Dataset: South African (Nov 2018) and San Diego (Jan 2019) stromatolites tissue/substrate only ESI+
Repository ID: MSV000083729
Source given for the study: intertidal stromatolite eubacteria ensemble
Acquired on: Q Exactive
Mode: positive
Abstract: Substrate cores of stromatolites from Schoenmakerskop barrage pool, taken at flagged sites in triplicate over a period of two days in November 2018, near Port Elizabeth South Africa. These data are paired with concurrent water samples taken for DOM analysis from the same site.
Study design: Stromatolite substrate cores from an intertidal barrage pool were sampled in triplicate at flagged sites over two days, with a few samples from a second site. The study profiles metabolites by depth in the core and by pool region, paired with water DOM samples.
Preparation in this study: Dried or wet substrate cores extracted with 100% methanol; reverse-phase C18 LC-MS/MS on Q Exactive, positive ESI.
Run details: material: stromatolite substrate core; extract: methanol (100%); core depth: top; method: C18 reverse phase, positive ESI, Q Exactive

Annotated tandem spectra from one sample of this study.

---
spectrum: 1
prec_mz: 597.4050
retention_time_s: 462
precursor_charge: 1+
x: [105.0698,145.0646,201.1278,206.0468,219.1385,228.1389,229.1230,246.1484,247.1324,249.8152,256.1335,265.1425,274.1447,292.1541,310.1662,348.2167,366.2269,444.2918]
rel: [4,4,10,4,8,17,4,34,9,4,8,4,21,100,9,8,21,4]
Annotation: No confident match or formula.

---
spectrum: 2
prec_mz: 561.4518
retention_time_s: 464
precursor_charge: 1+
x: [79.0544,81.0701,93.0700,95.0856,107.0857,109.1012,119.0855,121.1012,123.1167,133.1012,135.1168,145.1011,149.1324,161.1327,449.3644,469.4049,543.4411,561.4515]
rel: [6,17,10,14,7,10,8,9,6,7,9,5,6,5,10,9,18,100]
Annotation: Formula only (level 4): ion C35H61O5+; adduct uncertain.
Annotated peaks: 79.0544 C6H7+ | 81.0701 C6H9+ | 93.0700 C7H9+ | 95.0856 C7H11+ | 107.0857 C8H11+ | 109.1012 C8H13+ | 119.0855 C9H11+ | 121.1012 C9H13+ | 123.1167 C9H15+ | 133.1012 C10H13+ | 135.1168 C10H15+ | 145.1011 C11H13+ | 149.1324 C11H17+ | 161.1327 C12H17+ | 449.3644 C28H49O4+ | 469.4049 C32H53O2+ (C3H8O3 lost) | 543.4411 C35H59O4+ (H2O lost) | 561.4515 precursor

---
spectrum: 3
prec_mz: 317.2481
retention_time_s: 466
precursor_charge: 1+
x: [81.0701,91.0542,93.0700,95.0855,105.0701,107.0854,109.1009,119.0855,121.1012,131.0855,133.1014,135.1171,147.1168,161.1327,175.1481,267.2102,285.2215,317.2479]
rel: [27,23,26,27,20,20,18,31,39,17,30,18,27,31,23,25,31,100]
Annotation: Composition C21H33O2+; not identified further.
Annotated peaks: 81.0701 C6H9+ | 91.0542 C7H7+ | 93.0700 C7H9+ | 95.0855 C7H11+ | 105.0701 C8H9+ | 107.0854 C8H11+ | 109.1009 C8H13+ | 119.0855 C9H11+ | 121.1012 C9H13+ | 131.0855 C10H11+ | 133.1014 C10H13+ | 135.1171 C10H15+ | 147.1168 C11H15+ | 161.1327 C12H17+ | 175.1481 C13H19+ | 267.2102 C20H27+ (CH6O2 lost) | 285.2215 C20H29O+ (CH4O lost) | 317.2479 precursor

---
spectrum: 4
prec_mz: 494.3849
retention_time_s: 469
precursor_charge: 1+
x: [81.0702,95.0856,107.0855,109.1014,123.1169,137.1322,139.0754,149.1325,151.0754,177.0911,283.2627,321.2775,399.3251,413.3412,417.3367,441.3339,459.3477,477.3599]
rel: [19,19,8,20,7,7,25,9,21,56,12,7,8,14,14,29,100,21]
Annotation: Ion formula probably C29H52NO5+.
Annotated peaks: 81.0702 C6H9+ | 95.0856 C7H11+ | 107.0855 C8H11+ | 109.1014 C8H13+ | 123.1169 C9H15+ | 137.1322 C10H17+ | 139.0754 C8H11O2+ | 149.1325 C11H17+ | 151.0754 C9H11O2+ | 177.0911 C11H13O2+ | 283.2627 C18H35O2+ | 321.2775 C21H37O2+ | 399.3251 C27H43O2+ (C2H9NO3 lost) | 413.3412 C28H45O2+ (CH7NO3 lost) | 417.3367 C27H45O3+ (C2H7NO2 lost) | 459.3477 C29H47O4+ (H2O + NH3 lost) | 477.3599 C29H49O5+ (NH3 lost)

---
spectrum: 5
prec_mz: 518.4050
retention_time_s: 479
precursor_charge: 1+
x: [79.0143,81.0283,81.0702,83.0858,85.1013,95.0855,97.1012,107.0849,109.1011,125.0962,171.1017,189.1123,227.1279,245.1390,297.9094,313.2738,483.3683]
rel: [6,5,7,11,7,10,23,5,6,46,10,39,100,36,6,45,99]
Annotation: Composition C28H56NO7+; not identified further. Likely class: Glycerolipids.
Annotated peaks: 81.0702 C6H9+ | 83.0858 C6H11+ | 85.1013 C6H13+ | 95.0855 C7H11+ | 97.1012 C7H13+ | 107.0849 C8H11+ | 109.1011 C8H13+ | 125.0962 C8H13O+ | 171.1017 C9H15O3+ | 189.1123 C9H17O4+ | 227.1279 C12H19O4+ | 245.1390 C12H21O5+ | 313.2738 C19H37O3+ | 483.3683 C28H51O6+ (H2O + NH3 lost)

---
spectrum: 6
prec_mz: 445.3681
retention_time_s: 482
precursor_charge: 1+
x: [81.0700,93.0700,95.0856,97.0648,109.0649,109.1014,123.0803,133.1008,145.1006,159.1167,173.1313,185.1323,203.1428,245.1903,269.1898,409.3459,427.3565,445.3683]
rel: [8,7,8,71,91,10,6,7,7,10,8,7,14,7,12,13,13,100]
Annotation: Composition C29H49O3+; not identified further. Likely class: Steroids and steroid derivatives.
Annotated peaks: 81.0700 C6H9+ | 93.0700 C7H9+ | 95.0856 C7H11+ | 97.0648 C6H9O+ | 109.0649 C7H9O+ | 109.1014 C8H13+ | 123.0803 C8H11O+ | 133.1008 C10H13+ | 145.1006 C11H13+ | 159.1167 C12H15+ | 185.1323 C14H17+ | 203.1428 C14H19O+ | 245.1903 C17H25O+ | 409.3459 C29H45O+ (2 H2O lost) | 427.3565 C29H47O2+ (H2O lost) | 445.3683 precursor

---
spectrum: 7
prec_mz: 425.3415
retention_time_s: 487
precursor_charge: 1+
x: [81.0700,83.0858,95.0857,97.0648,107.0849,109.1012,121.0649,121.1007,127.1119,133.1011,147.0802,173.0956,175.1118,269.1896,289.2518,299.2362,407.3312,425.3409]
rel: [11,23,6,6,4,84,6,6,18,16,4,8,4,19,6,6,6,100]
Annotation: Composition C29H45O2+; not identified further. Likely class: Steroids and steroid derivatives.
Annotated peaks: 81.0700 C6H9+ | 83.0858 C6H11+ | 95.0857 C7H11+ | 97.0648 C6H9O+ | 107.0849 C8H11+ | 109.1012 C8H13+ | 121.0649 C8H9O+ | 121.1007 C9H13+ | 127.1119 C8H15O+ | 133.1011 C10H13+ | 147.0802 C10H11O+ | 173.0956 C12H13O+ | 175.1118 C12H15O+ | 269.1896 C19H25O+ | 289.2518 C20H33O+ | 299.2362 C21H31O+ | 407.3312 C29H43O+ (H2O lost) | 425.3409 precursor

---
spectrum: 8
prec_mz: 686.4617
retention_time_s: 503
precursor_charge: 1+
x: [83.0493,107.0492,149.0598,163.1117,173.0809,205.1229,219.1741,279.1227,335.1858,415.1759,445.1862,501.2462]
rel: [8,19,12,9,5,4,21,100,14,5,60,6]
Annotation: Likely formula C40H60O8 ([M+NH4]+, ion C40H64NO8+). Likely class: Benzene and substituted derivatives.
Structure candidates for C40H60O8 [M+NH4]+, most likely first: CC(C)(C)c1cc(CCC(=O)OCC2(COC(=O)CCc3cc(C(C)(C)C)c(O)c(C(C)(C)C)c3)COCOC2)cc(C(C)(C)C)c1O (in silico): 0.19 | CC(COC=O)(COC(=O)CCc1cc(C(C)(C)C)c(O)c(C(C)(C)C)c1)COC(=O)CCc1cc(C(C)(C)C)c(O)c(C(C)(C)C)c1: 0.05 | other: 0.76
Annotated peaks: 83.0493 C5H7O+ | 107.0492 C7H7O+ | 149.0598 C9H9O2+ | 163.1117 C11H15O+ | 173.0809 C8H13O4+ | 205.1229 C13H17O2+ | 219.1741 C15H23O+ | 279.1227 C15H19O5+ | 335.1858 C19H27O5+ | 415.1759 C23H27O7+ | 445.1862 C24H29O8+ | 501.2462 C28H37O8+
